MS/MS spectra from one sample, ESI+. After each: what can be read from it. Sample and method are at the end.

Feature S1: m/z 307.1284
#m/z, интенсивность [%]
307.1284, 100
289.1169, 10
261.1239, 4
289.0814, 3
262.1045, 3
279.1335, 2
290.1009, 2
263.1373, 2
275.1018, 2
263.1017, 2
Composition C15H19N2O5+; not identified further. (p = 0.99). It comes off at 76 s.
Peak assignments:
263.1017 C13H15N2O4+ (C2H4O lost)
263.1373 C14H19N2O3+ (CO2 lost)
275.1018 C14H15N2O4+ (CH4O lost)
279.1335 C14H19N2O4+ (CO lost)
289.1169 C15H17N2O4+ (H2O lost)
290.1009 C15H16NO5+ (NH3 lost)
307.1284 C15H19N2O5+ (precursor)

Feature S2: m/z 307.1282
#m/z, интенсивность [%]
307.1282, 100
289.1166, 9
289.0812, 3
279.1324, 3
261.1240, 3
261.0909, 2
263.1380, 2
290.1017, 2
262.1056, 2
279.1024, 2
Composition C15H19N2O5+; not identified further. (p = 0.99). It comes off at 78 s.
Peak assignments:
262.1056 C14H16NO4+ (CH3NO lost)
263.1380 C14H19N2O3+ (CO2 lost)
279.1324 C14H19N2O4+ (CO lost)
289.1166 C15H17N2O4+ (H2O lost)
290.1017 C15H16NO5+ (NH3 lost)
307.1282 C15H19N2O5+ (precursor)

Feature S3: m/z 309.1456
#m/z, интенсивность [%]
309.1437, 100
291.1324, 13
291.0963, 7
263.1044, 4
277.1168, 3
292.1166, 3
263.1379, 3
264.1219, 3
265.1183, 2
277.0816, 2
Composition C15H21N2O5+; not identified further. (p = 1.00). It comes off at 131 s.
Peak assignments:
263.1379 C14H19N2O3+ (CH2O2 lost)
264.1219 C14H18NO4+ (CH3NO lost)
277.1168 C14H17N2O4+ (CH4O lost)
291.1324 C15H19N2O4+ (H2O lost)
292.1166 C15H18NO5+ (NH3 lost)
309.1437 C15H21N2O5+ (precursor)

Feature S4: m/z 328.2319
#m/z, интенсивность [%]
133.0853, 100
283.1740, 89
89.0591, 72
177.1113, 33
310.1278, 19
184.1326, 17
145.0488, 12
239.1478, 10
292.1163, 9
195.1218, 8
Ion C14H34NO7+, likely [M+NH4]+ of C14H30O7; structure open. Likely class: Organooxygen compounds. (p = 0.94). It comes off at 160 s.
Peak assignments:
89.0591 C4H9O2+
133.0853 C6H13O3+ (C8H21NO4 lost)
145.0488 C6H9O4+ (C8H25NO3 lost)
177.1113 C8H17O4+ (C6H17NO3 lost)
195.1218 C8H19O5+ (C6H15NO2 lost)
239.1478 C10H23O6+ (C4H11NO lost)
283.1740 C12H27O7+ (C2H7N lost)

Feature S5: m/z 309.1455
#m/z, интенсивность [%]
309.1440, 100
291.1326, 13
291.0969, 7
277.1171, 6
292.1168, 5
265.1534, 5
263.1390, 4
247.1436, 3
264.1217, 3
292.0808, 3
Composition C15H21N2O5+; not identified further. (p = 1.00). It comes off at 166 s.
Peak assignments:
247.1436 C14H19N2O2+ (CH2O3 lost)
264.1217 C14H18NO4+ (CH3NO lost)
265.1534 C14H21N2O3+ (CO2 lost)
277.1171 C14H17N2O4+ (CH4O lost)
291.1326 C15H19N2O4+ (H2O lost)
292.1168 C15H18NO5+ (NH3 lost)
309.1440 C15H21N2O5+ (precursor)

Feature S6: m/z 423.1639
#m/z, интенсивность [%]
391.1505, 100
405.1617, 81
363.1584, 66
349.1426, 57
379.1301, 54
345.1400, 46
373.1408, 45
Unassigned. It comes off at 271 s.

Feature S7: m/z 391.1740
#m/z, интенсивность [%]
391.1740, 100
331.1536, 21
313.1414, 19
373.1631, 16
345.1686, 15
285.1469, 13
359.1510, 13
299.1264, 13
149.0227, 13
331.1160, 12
Composition C21H27O7+; not identified further. (p = 0.95). It comes off at 358 s.
Peak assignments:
149.0227 C8H5O3+
285.1469 C18H21O3+ (C3H6O4 lost)
299.1264 C18H19O4+ (C3H8O3 lost)
313.1414 C19H21O4+ (C2H6O3 lost)
331.1160 C18H19O6+ (C3H8O lost)
331.1536 C19H23O5+ (C2H4O2 lost)
345.1686 C20H25O5+ (CH2O2 lost)
373.1631 C21H25O6+ (H2O lost)
391.1740 C21H27O7+ (precursor)

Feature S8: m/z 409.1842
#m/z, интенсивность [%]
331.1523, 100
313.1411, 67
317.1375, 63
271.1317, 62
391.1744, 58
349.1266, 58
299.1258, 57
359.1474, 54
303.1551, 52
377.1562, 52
Ion C21H29O8+, likely [M+H]+ of C21H28O8; structure open. (p = 0.93). It comes off at 370 s.
Peak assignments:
271.1317 C17H19O3+ (C4H10O5 lost)
299.1258 C18H19O4+ (C3H10O4 lost)
313.1411 C19H21O4+ (C2H8O4 lost)
317.1375 C18H21O5+ (C3H8O3 lost)
331.1523 C19H23O5+ (C2H6O3 lost)
349.1266 C18H21O7+ (C3H8O lost)
359.1474 C20H23O6+ (CH6O2 lost)
377.1562 C20H25O7+ (CH4O lost)
391.1744 C21H27O7+ (H2O lost)

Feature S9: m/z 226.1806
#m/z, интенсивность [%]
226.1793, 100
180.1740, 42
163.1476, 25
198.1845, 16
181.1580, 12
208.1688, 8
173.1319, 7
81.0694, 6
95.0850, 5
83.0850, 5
Composition C13H24NO2+; not identified further. (p = 1.00). It comes off at 392 s.
Peak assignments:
81.0694 C6H9+ (C7H15NO2 lost)
83.0850 C6H11+ (C7H13NO2 lost)
95.0850 C7H11+ (C6H13NO2 lost)
163.1476 C12H19+ (CH5NO2 lost)
173.1319 C13H17+ (2 H2O + NH3 lost)
180.1740 C12H22N+ (CH2O2 lost)
181.1580 C12H21O+ (CH3NO lost)
198.1845 C12H24NO+ (CO lost)
208.1688 C13H22NO+ (H2O lost)
226.1793 C13H24NO2+ (precursor)

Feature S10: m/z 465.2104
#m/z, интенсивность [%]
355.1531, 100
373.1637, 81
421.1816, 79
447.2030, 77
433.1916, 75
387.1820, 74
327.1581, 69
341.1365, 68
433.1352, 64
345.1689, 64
Composition C24H33O9+; not identified further. (p = 0.91). It comes off at 444 s.
Peak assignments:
327.1581 C20H23O4+ (C4H10O5 lost)
345.1689 C20H25O5+ (C4H8O4 lost)
355.1531 C21H23O5+ (C3H10O4 lost)
373.1637 C21H25O6+ (C3H8O3 lost)

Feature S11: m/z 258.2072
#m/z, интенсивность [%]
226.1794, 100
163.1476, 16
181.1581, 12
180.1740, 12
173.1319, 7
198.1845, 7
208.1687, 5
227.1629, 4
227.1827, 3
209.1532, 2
Ion C14H28NO3+, likely [M+H]+ of C14H27NO3; structure open. (p = 0.97). It comes off at 483 s.
Structure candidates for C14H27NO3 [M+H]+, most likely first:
COC(=O)CCCCCCCCCCCC(N)=O (in silico) 0.09
14-amino-14-oxotetradecanoic acid, NC(=O)CCCCCCCCCCCCC(=O)O (in silico) 0.03
something else 0.88
Peak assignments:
163.1476 C12H19+ (C2H9NO3 lost)
173.1319 C13H17+ (CH11NO3 lost)
180.1740 C12H22N+ (C2H6O3 lost)
181.1581 C12H21O+ (C2H7NO2 lost)
198.1845 C12H24NO+ (C2H4O2 lost)
208.1687 C13H22NO+ (CH6O2 lost)
226.1794 C13H24NO2+ (CH4O lost)

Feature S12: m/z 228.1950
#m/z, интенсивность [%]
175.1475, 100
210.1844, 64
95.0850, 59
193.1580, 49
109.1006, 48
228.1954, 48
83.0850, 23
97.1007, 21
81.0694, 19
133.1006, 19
Composition C13H26NO2+; not identified further. (p = 1.00). It comes off at 500 s.
Peak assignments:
81.0694 C6H9+ (C7H17NO2 lost)
83.0850 C6H11+ (C7H15NO2 lost)
95.0850 C7H11+ (C6H15NO2 lost)
97.1007 C7H13+ (C6H13NO2 lost)
109.1006 C8H13+ (C5H13NO2 lost)
133.1006 C10H13+ (C3H13NO2 lost)
175.1475 C13H19+ (2 H2O + NH3 lost)
193.1580 C13H21O+ (H2O + NH3 lost)
210.1844 C13H24NO+ (H2O lost)
228.1954 C13H26NO2+ (precursor)

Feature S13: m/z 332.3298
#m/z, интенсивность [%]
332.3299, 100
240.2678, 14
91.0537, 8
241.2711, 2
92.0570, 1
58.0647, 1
Benzyl-dimethyl-tetradecylammonium, CCCCCCCCCCCCCC[N+](C)(C)Cc1ccccc1 or a close isomer (C23H42N, [M]+). Likely class: Benzene and substituted derivatives. (p = 0.96). It comes off at 557 s.
Structure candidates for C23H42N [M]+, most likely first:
Benzyl-dimethyl-tetradecylammonium, CCCCCCCCCCCCCC[N+](C)(C)Cc1ccccc1 0.96
something else 0.04
Peak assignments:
91.0537 C7H7+
240.2678 C16H34N+ (C7H8 lost)
332.3299 C23H42N+ (precursor)

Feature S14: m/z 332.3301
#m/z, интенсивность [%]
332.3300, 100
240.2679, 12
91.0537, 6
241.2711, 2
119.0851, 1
Benzyl-dimethyl-tetradecylammonium, CCCCCCCCCCCCCC[N+](C)(C)Cc1ccccc1 or a close isomer (C23H42N, [M]+). Likely class: Benzene and substituted derivatives. (p = 0.97). It comes off at 558 s.
Structure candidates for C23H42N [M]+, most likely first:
Benzyl-dimethyl-tetradecylammonium, CCCCCCCCCCCCCC[N+](C)(C)Cc1ccccc1 0.97
something else 0.03
Peak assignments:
91.0537 C7H7+
119.0851 C9H11+
240.2679 C16H34N+ (C7H8 lost)
332.3300 C23H42N+ (precursor)

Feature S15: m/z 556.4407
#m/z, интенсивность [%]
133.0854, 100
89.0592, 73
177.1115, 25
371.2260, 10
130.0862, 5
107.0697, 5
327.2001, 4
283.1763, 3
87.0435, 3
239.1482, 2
Composition C28H62NO9+; not identified further. Likely class: Organooxygen compounds. (p = 1.00). It comes off at 604 s.
Peak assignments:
89.0592 C4H9O2+
107.0697 C4H11O3+
133.0854 C6H13O3+
177.1115 C8H17O4+
327.2001 C14H31O8+
371.2260 C16H35O9+ (C12H27N lost)

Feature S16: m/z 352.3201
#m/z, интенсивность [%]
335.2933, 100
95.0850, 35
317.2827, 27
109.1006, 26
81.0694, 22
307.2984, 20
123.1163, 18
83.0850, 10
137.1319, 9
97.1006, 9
Composition C22H42NO2+; not identified further. (p = 0.99). It comes off at 629 s.
Peak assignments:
81.0694 C6H9+
83.0850 C6H11+
95.0850 C7H11+
97.1006 C7H13+
109.1006 C8H13+
123.1163 C9H15+
137.1319 C10H17+
307.2984 C21H39O+ (CH3NO lost)
317.2827 C22H37O+ (H2O + NH3 lost)
335.2933 C22H39O2+ (NH3 lost)

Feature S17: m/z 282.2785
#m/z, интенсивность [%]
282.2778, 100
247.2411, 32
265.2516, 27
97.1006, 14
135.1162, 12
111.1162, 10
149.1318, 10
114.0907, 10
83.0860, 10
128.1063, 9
FA 18:1 amide, C18H35NO, [M+H]+ (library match). It comes off at 645 s.
Peak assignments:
83.0860 C6H11+ (C12H25NO lost)
97.1006 C7H13+ (C11H23NO lost)
111.1162 C8H15+ (C10H21NO lost)
114.0907 C6H12NO+ (C12H24 lost)
128.1063 C7H14NO+ (C11H22 lost)
135.1162 C10H15+ (C8H21NO lost)
149.1318 C11H17+ (C7H19NO lost)
247.2411 C18H31+ (H2O + NH3 lost)
265.2516 C18H33O+ (NH3 lost)
282.2778 C18H36NO+ (precursor)

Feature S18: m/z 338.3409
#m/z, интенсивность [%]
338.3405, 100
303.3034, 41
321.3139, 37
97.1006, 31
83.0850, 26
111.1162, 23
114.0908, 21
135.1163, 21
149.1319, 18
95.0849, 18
Composition C22H44NO+; not identified further. (p = 1.00). It comes off at 662 s.
Peak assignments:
83.0850 C6H11+
95.0849 C7H11+
97.1006 C7H13+
111.1162 C8H15+
114.0908 C6H12NO+
135.1163 C10H15+
149.1319 C11H17+ (C11H27NO lost)
303.3034 C22H39+ (H2O + NH3 lost)
321.3139 C22H41O+ (NH3 lost)
338.3405 C22H44NO+ (precursor)

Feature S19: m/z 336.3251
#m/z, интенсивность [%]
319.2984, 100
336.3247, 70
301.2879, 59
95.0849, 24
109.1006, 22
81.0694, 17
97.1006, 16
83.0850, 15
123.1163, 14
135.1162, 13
Composition C22H42NO+; not identified further. (p = 0.98). It comes off at 700 s.
Peak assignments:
81.0694 C6H9+
83.0850 C6H11+
95.0849 C7H11+
97.1006 C7H13+
109.1006 C8H13+
123.1163 C9H15+
135.1162 C10H15+
301.2879 C22H37+ (H2O + NH3 lost)
319.2984 C22H39O+ (NH3 lost)
336.3247 C22H42NO+ (precursor)

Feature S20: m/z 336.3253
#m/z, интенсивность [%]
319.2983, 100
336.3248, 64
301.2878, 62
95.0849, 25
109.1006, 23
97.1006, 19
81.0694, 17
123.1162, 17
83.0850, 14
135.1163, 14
Composition C22H42NO+; not identified further. (p = 0.99). It comes off at 713 s.
Peak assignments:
81.0694 C6H9+
83.0850 C6H11+
95.0849 C7H11+
97.1006 C7H13+
109.1006 C8H13+
123.1162 C9H15+
135.1163 C10H15+
301.2878 C22H37+ (H2O + NH3 lost)
319.2983 C22H39O+ (NH3 lost)
336.3248 C22H42NO+ (precursor)

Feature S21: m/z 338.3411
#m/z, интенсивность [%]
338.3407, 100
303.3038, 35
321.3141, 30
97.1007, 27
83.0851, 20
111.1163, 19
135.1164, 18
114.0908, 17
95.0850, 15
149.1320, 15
Ion C22H44NO+, likely [M+H]+ of C22H43NO; structure open. Likely class: Fatty Acyls. (p = 0.98). It comes off at 720 s.
Peak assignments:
83.0851 C6H11+
95.0850 C7H11+
97.1007 C7H13+
111.1163 C8H15+
114.0908 C6H12NO+
135.1164 C10H15+
149.1320 C11H17+ (C11H27NO lost)
303.3038 C22H39+ (H2O + NH3 lost)
321.3141 C22H41O+ (NH3 lost)
338.3407 C22H44NO+ (precursor)

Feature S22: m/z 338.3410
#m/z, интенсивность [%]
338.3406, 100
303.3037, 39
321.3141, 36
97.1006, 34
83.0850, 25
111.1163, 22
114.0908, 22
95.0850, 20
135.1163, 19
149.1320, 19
Ion C22H44NO+, likely [M+H]+ of C22H43NO; structure open. (p = 0.99). It comes off at 722 s.
Peak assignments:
83.0850 C6H11+
95.0850 C7H11+
97.1006 C7H13+
111.1163 C8H15+
114.0908 C6H12NO+
135.1163 C10H15+
149.1320 C11H17+ (C11H27NO lost)
303.3037 C22H39+ (H2O + NH3 lost)
321.3141 C22H41O+ (NH3 lost)
338.3406 C22H44NO+ (precursor)

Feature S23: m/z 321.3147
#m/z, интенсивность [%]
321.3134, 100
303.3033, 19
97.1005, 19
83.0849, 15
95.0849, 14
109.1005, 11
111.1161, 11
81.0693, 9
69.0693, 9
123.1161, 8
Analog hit: FA 18:1 | [M+H-H2O]+ | delta +56.0626 | +C4H8. That gives C22H41O+. Most simply C4H8 more (longer chain), position undetermined. Co-elutes with S21, which gives this ion as a fragment: possibly formed in the source. It comes off at 722 s.
Peak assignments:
69.0693 C5H9+
81.0693 C6H9+
83.0849 C6H11+
95.0849 C7H11+
97.1005 C7H13+
109.1005 C8H13+
111.1161 C8H15+
123.1161 C9H15+ (C13H26O lost)
303.3033 C22H39+ (H2O lost)
321.3134 C22H41O+ (precursor)

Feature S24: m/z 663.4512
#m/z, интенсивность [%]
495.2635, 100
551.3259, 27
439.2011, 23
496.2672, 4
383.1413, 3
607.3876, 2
Neutral formula C42H63O4P ([M+H]+); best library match Tris(2,4-di-tert-butylphenyl)phosphate, SMILES CC(C)(C)c1ccc(OP(=O)(Oc2ccc(C(C)(C)C)cc2C(C)(C)C)Oc2ccc(C(C)(C)C)cc2C(C)(C)C)c(C(C)(C)C)c1. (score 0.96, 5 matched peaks). It comes off at 748 s.
Peak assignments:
439.2011 C26H32O4P+
495.2635 C30H40O4P+ (C12H24 lost)
551.3259 C34H48O4P+ (C8H16 lost)
607.3876 C38H56O4P+ (C4H8 lost)

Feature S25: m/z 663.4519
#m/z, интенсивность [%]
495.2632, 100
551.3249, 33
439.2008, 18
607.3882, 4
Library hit: Tris(2,4-di-tert-butylphenyl)phosphate; C42H63O4P; [M+H]+; CC(C)(C)c1ccc(OP(=O)(Oc2ccc(C(C)(C)C)cc2C(C)(C)C)Oc2ccc(C(C)(C)C)cc2C(C)(C)C)c(C(C)(C)C)c1. It comes off at 762 s.
Peak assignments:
439.2008 C26H32O4P+
495.2632 C30H40O4P+ (C12H24 lost)
551.3249 C34H48O4P+ (C8H16 lost)
607.3882 C38H56O4P+ (C4H8 lost)

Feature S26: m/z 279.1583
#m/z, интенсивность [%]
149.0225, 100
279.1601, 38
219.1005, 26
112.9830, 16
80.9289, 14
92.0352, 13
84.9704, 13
Ion C16H23O4+, likely [M+H]+ of C16H22O4; structure open. (p = 0.91). It comes off at 889 s.
Structure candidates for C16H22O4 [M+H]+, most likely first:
Octyl hydrogen phthalate, CCCCCCCCOC(=O)c1ccccc1C(=O)O 0.20
Diisobutyl phthalate, CC(C)COC(=O)c1ccccc1C(=O)OCC(C)C 0.04
MEHP, CCCCC(CC)COC(=O)c1ccccc1C(=O)O 0.04
Dibutyl phthalate, CCCCOC(=O)c1ccccc1C(=O)OCCCC 0.04
something else 0.68
Peak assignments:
149.0225 C8H5O3+ (C8H18O lost)
219.1005 C13H15O3+ (C3H8O lost)
279.1601 C16H23O4+ (precursor)

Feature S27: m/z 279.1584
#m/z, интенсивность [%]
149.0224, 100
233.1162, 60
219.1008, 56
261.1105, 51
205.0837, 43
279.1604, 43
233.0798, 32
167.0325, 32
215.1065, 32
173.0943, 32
Composition C16H23O4+; not identified further. (p = 1.00). It comes off at 950 s.
Structure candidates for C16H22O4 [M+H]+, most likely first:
Dibutyl phthalate, CCCCOC(=O)c1ccccc1C(=O)OCCCC 0.07
Octyl hydrogen phthalate, CCCCCCCCOC(=O)c1ccccc1C(=O)O 0.03
CC(C)c1cc2c(cc1CCCC(=O)O)OCCCO2 0.03
something else 0.87
Peak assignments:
149.0224 C8H5O3+ (C8H18O lost)
167.0325 C8H7O4+ (C8H16 lost)
173.0943 C12H13O+ (C4H10O3 lost)
215.1065 C14H15O2+ (C2H8O2 lost)
219.1008 C13H15O3+ (C3H8O lost)
233.1162 C14H17O3+ (C2H6O lost)
279.1604 C16H23O4+ (precursor)

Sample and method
Source given for the study: environmental samples
Mass spectrometer: Q Exactive
Material: deep seawater dissolved organic matter
Setting: Station M, Pacific, deep water (>500 m)
Dataset: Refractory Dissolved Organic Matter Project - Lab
